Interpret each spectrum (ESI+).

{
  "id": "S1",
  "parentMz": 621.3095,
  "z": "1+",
  "msms": [[215.1419,2,"C15H19O+"],[223.0509,6,"C11H12O3P+"],[271.2046,4,"C19H27O+"],[279.1136,6],[335.1762,6],[397.0582,2,"C17H19O7P2+"],[433.1519,2,"C19H31O7P2+ (C14H20 lost)"],[453.1210,10,"C21H27O7P2+ (C12H24 lost)"],[509.1835,38,"C25H35O7P2+ (C8H16 lost)"],[565.2458,24,"C29H43O7P2+ (C4H8 lost)"],[621.3063,100,"C33H51O7P2+ (precursor)"]]
}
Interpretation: Ion C33H51O7P2+, likely [M+H]+ of C33H50O7P2; structure open. Class: Benzene and substituted derivatives. Retention 4.9 min.
Structure candidates for C33H50O7P2 [M+H]+, most likely first: CC(C)(C)c1ccc(OP2OCC3(CO2)COP(=O)(Oc2ccc(C(C)(C)C)cc2C(C)(C)C)OC3)c(C(C)(C)C)c1, p=0.30; CC(C)(C)c1ccc(OP2(=O)OCC3(CO2)COP(=O)(c2ccc(C(C)(C)C)cc2C(C)(C)C)OC3)c(C(C)(C)C)c1 (in silico), p=0.04; something else, p=0.66

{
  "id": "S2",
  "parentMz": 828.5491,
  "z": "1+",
  "msms": [[184.0727,1],[623.5016,1],[645.4838,13],[769.4758,13,"C43H71NaO8P+ (C3H9N lost)"],[810.5966,2],[825.8946,1],[828.5509,100,"C46H80NNaO8P+ (precursor)"]]
}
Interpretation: Ion C46H80NNaO8P+, likely [M+Na]+ of C46H80NO8P; structure open. Class: Glycerophospholipids. Retention 6.1 min.

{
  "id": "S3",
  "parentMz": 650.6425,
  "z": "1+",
  "msms": [[264.2674,41,"C18H34N+"],[278.2827,7,"C19H36N+"],[282.2779,5,"C18H36NO+"],[369.3511,9],[614.6160,8],[632.6315,100,"C42H82NO2+ (H2O lost)"],[650.6407,24,"C42H84NO3+ (precursor)"]]
}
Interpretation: Head-group and chain ions give ceramide: Cer 18:1;O2/24:0, C42H83NO3, [M+H]+. Retention 8.8 min.

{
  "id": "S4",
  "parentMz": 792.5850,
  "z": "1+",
  "msms": [[184.0732,24,"C5H15NO4P+"],[772.5834,14],[784.5829,4],[792.5866,100,"C46H83NO7P+ (precursor)"]]
}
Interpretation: Lipid: PC O-38:6 (C46H82NO7P, [M+H]+). Only the total of carbons and double bonds is known. Retention 6.7 min.

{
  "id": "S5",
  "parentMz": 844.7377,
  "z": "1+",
  "msms": [[261.2204,4,"C18H29O+"],[521.4539,5,"C33H61O4+"],[545.4534,23,"C35H61O4+"],[547.4676,83],[549.4845,40,"C35H65O4+"],[571.4689,32,"C37H63O4+"],[573.4833,67,"C37H65O4+"],[575.4992,6,"C37H67O4+"],[599.4995,59,"C39H67O4+"],[601.5150,12,"C39H69O4+"],[809.6970,6,"C53H93O5+ (H2O + NH3 lost)"],[827.7072,42,"C53H95O6+ (NH3 lost)"],[842.0240,4],[844.7305,100,"C53H98NO6+ (precursor)"]]
}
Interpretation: Lipid: TG 50:4 (C53H94O6, [M+NH4]+). Only the total of carbons and double bonds is known. Retention 10.0 min.

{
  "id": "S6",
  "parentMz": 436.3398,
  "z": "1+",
  "msms": [[149.0223,100,"C8H5O3+"],[167.0333,21,"C8H7O4+"],[191.0698,7,"C11H11O3+"],[209.0809,9,"C11H13O4+"],[279.1561,14],[391.2833,76,"C24H39O4+ (C2H7N lost)"],[419.3159,8,"C26H43O4+ (NH3 lost)"],[436.3399,92,"C26H46NO4+ (precursor)"]]
}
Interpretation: Ion C26H46NO4+, likely [M+NH4]+ of C26H42O4; structure open. Class: Benzene and substituted derivatives. Retention 11.6 min.

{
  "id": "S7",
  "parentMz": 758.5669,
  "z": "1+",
  "msms": [[184.0726,29,"C5H15NO4P+"],[262.2521,3,"C18H32N+"],[339.2888,2,"C21H39O3+"],[419.3488,6,"C27H47O3+"],[420.3210,2,"C22H47NO4P+"],[475.4119,9,"C31H55O3+"],[548.5020,6,"C35H66NO3+"],[590.5842,3,"C39H76NO2+ (C3H5O6P lost)"],[598.5887,2],[616.5986,11,"C41H78NO2+ (CH3O6P lost)"],[631.5698,2,"C41H75O4+ (CH6NO4P lost)"],[634.5087,2],[634.6041,2],[666.5797,2],[666.6411,5],[669.5676,4],[692.6636,8],[758.5674,100,"C42H81NO8P+ (precursor)"]]
}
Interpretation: PC 34:2, C42H80NO8P, [M+H]+; phosphatidylcholine by its class-specific fragments. Only the total of carbons and double bonds is known. Retention 8.4 min.

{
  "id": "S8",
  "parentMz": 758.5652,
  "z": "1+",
  "msms": [[184.0727,26,"C5H15NO4P+"],[632.6320,13],[650.6422,3],[723.6246,2],[732.6183,8],[737.5664,3],[737.6364,12],[737.7459,50],[758.5673,100,"C42H81NO8P+ (precursor)"]]
}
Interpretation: PC 34:2, C42H80NO8P, [M+H]+; phosphatidylcholine by its class-specific fragments. Only the total of carbons and double bonds is known. Retention 9.0 min.

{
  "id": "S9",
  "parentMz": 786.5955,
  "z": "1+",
  "msms": [[184.0722,72,"C5H15NO4P+"],[391.2825,9,"C24H39O4+"],[413.2650,20,"C19H42O7P+"],[429.3691,24],[492.4044,16,"C30H54NO4+"],[760.5776,100],[786.5997,75,"C44H85NO8P+ (precursor)"]]
}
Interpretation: [M+H]+ of PC 36:2, C44H84NO8P (rule-based lipid annotation). Only the total of carbons and double bonds is known. Retention 11.3 min.

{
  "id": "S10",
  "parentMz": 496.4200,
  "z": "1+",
  "msms": [[89.0602,5],[133.0855,16],[177.1117,9],[184.0729,5],[235.1479,4],[283.1750,75,"C12H27O7+"],[331.1447,4],[479.3926,15,"C26H55O7+ (NH3 lost)"],[496.4193,100,"C26H58NO7+ (precursor)"]]
}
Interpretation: Ion C26H58NO7+, likely [M+NH4]+ of C26H54O7; structure open. Class: Organooxygen compounds. Retention 2.4 min.
Structure candidates for C26H54O7 [M+NH4]+, most likely first: 3,6,9,12,15,18-Hexaoxadotriacontan-1-ol, CCCCCCCCCCCCCCOCCOCCOCCOCCOCCOCCO, p=0.30; CCCCCCCCCCCCC(C)OCCOCCOCCOCCOCCOCCO (in silico), p=0.07; something else, p=0.63

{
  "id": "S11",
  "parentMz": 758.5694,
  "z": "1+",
  "msms": [[86.0973,2,"C5H12N+"],[124.9995,4,"C2H6O4P+"],[184.0721,41,"C5H15NO4P+"],[184.8614,3],[184.9581,4],[185.0635,4],[185.1658,3],[496.3364,4,"C24H51NO7P+"],[756.1376,12],[758.5594,100]]
}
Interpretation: phosphatidylcholine; PC 34:2; C42H80NO8P; [M+H]+. Retention 6.6 min.

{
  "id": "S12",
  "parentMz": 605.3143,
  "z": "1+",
  "msms": [[213.1631,1,"C16H21+"],[215.1422,3,"C15H19O+"],[223.0512,6,"C11H12O3P+"],[241.0616,2],[243.1732,1,"C17H23O+"],[271.2050,8,"C19H27O+"],[279.1141,23,"C15H20O3P+"],[297.1241,3],[335.1767,17],[343.0848,2],[361.0955,1],[417.1566,1],[437.1255,1],[493.1878,3],[549.2504,4],[603.3779,1],[605.3114,100,"C33H51O6P2+ (precursor)"]]
}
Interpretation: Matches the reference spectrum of Bis (2,4-di-tert-butylphenyl) pentaerythritol diphosphite. Formula C33H50O6P2, ion [M+H]+, structure CC(C)(C)c1ccc(OP2OCC3(CO2)COP(Oc2ccc(C(C)(C)C)cc2C(C)(C)C)OC3)c(C(C)(C)C)c1. Stereochemistry is not determined. Retention 7.5 min.

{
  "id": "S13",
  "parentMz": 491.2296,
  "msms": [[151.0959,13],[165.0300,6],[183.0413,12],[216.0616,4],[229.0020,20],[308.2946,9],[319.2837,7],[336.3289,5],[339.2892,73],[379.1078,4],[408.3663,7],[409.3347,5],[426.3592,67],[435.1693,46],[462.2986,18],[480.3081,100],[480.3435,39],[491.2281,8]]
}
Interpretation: No confident match or formula. Retention 1.9 min.

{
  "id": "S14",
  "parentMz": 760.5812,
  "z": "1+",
  "msms": [[149.0232,7,"C8H5O3+"],[165.0915,5,"C10H13O2+"],[167.0345,4,"C8H7O4+"],[184.0726,33,"C5H15NO4P+"],[191.1043,2],[205.1174,3],[209.0763,2],[279.1584,6,"C16H23O4+"],[363.1733,3],[391.2848,12,"C24H39O4+"],[413.2634,27,"C19H42O7P+"],[419.2312,2],[429.3720,28],[436.3442,2,"C26H46NO4+"],[475.2768,2],[492.3158,2],[492.4038,18,"C30H54NO4+"],[760.5787,100,"C42H83NO8P+ (precursor)"]]
}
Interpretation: [M+H]+ of PC 34:1, C42H82NO8P (rule-based lipid annotation). Only the total of carbons and double bonds is known. Co-elutes with S9, which gives this ion as a fragment: possibly formed in the source. Retention 11.3 min.

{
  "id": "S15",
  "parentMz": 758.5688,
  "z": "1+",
  "msms": [[184.0723,32,"C5H15NO4P+"],[411.3419,3],[437.3607,6,"C27H49O4+"],[577.5142,8],[710.6237,14],[715.5820,16],[716.5856,8],[716.6865,13],[723.6344,21],[752.6879,14],[758.5666,100,"C42H81NO8P+ (precursor)"]]
}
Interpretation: PC 34:2, C42H80NO8P, [M+H]+; phosphatidylcholine by its class-specific fragments. Retention 9.3 min.

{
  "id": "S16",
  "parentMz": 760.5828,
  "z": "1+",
  "msms": [[184.0724,31,"C5H15NO4P+"],[409.3269,3],[411.3438,7,"C25H47O4+"],[435.3442,8,"C27H47O4+"],[437.3580,3],[521.4526,2,"C33H61O4+"],[547.4666,1],[549.4858,4,"C35H65O4+"],[575.4987,12],[603.5245,2],[632.6313,2],[672.6213,20],[687.5490,20],[708.6074,25],[708.6942,26],[752.6654,16],[752.7610,3],[760.5796,100,"C42H83NO8P+ (precursor)"]]
}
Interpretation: [M+H]+ of PC 34:1, C42H82NO8P (rule-based lipid annotation). Retention 8.9 min.

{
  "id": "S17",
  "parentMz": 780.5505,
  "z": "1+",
  "msms": [[184.0731,35,"C5H15NO4P+"],[778.0512,4],[778.5334,3],[780.5477,100,"C44H79NO8P+ (precursor)"]]
}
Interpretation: [M+H]+ of PC 36:5, C44H78NO8P (rule-based lipid annotation). Retention 5.9 min.

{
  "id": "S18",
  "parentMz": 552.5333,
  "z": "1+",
  "msms": [[252.2685,7,"C17H34N+"],[264.2683,86,"C18H34N+"],[282.2793,12,"C18H36NO+"],[516.5132,11,"C35H66NO+ (2 H2O lost)"],[534.5226,100,"C35H68NO2+ (H2O lost)"],[552.5339,19,"C35H70NO3+ (precursor)"]]
}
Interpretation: Level 3: Cer 18:1;O2/17:0 | C35H69NO3 | [M+H]+. Retention 7.3 min.

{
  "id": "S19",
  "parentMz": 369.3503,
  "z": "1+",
  "msms": [[83.0851,3,"C6H11+"],[109.1023,3],[119.0841,4],[121.1013,4,"C9H13+"],[123.1160,5,"C9H15+"],[133.1016,6,"C10H13+"],[135.1162,13,"C10H15+"],[147.1161,16,"C11H15+"],[149.1313,8,"C11H17+"],[161.1320,17,"C12H17+"],[175.1481,6,"C13H19+ (C14H26 lost)"],[179.1803,3,"C13H23+ (C14H22 lost)"],[215.1801,4,"C16H23+ (C11H22 lost)"],[233.2234,3],[243.2089,3,"C18H27+ (C9H18 lost)"],[259.2405,4,"C19H31+ (C8H14 lost)"],[287.2741,4,"C21H35+ (C6H10 lost)"],[369.3496,100,"C27H45+ (precursor)"]]
}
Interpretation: The ion is C27H45+. Retention 10.5 min.

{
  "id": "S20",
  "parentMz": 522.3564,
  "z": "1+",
  "msms": [[104.1072,7,"C5H14NO+"],[124.9996,5,"C2H6O4P+"],[184.0733,100,"C5H15NO4P+"],[185.0759,20],[186.0772,16],[502.3289,16],[504.3337,24],[520.3398,60]]
}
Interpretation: [M+H]+ of LPC 18:1, C26H52NO7P (rule-based lipid annotation). Retention 1.4 min.

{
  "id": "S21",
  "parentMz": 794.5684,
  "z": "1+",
  "msms": [[125.0000,4,"C2H6O4P+"],[184.0730,100,"C5H15NO4P+"],[782.5657,64],[794.5683,74,"C45H81NO8P+ (precursor)"]]
}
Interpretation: The ion is C45H81NO8P+. Class: Glycerophospholipids. Retention 6.3 min.

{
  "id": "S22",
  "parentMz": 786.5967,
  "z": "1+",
  "msms": [[147.1157,2,"C11H15+"],[161.1318,2,"C12H17+"],[175.1472,1,"C13H19+"],[184.0723,22,"C5H15NO4P+"],[369.3490,21,"C27H45+"],[786.5943,100,"C44H85NO8P+ (precursor)"]]
}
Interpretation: Level 3: PC 36:2 | C44H84NO8P | [M+H]+. Only the total of carbons and double bonds is known. Retention 11.1 min.

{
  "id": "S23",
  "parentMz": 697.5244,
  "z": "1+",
  "msms": [[184.0735,5],[514.4579,18],[638.4501,28,"C34H66NNaO6P+ (C3H9N lost)"],[675.5416,22],[697.5239,100,"C37H75N2NaO6P+ (precursor)"]]
}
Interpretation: Lipid SM 32:1;O2 (C37H75N2O6P, [M+Na]+); chains and positions are not fixed. Retention 5.2 min.

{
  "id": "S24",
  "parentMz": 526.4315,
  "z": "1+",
  "msms": [[89.0605,4],[133.0856,11],[177.1112,5],[327.2013,51,"C14H31O8+ (C13H29N lost)"],[509.4033,7,"C27H57O8+ (NH3 lost)"],[526.4305,100,"C27H60NO8+ (precursor)"]]
}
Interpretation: Ion C27H60NO8+, likely [M+NH4]+ of C27H56O8; structure open. Retention 1.9 min.

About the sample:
Species: Homo sapiens
Study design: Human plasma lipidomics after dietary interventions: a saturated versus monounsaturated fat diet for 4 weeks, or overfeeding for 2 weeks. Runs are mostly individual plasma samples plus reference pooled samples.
This injection: material: plasma
Data set: Metabolomics Workbench ST000668 - GNPS - Diet manipulation on the lipidome
Accession: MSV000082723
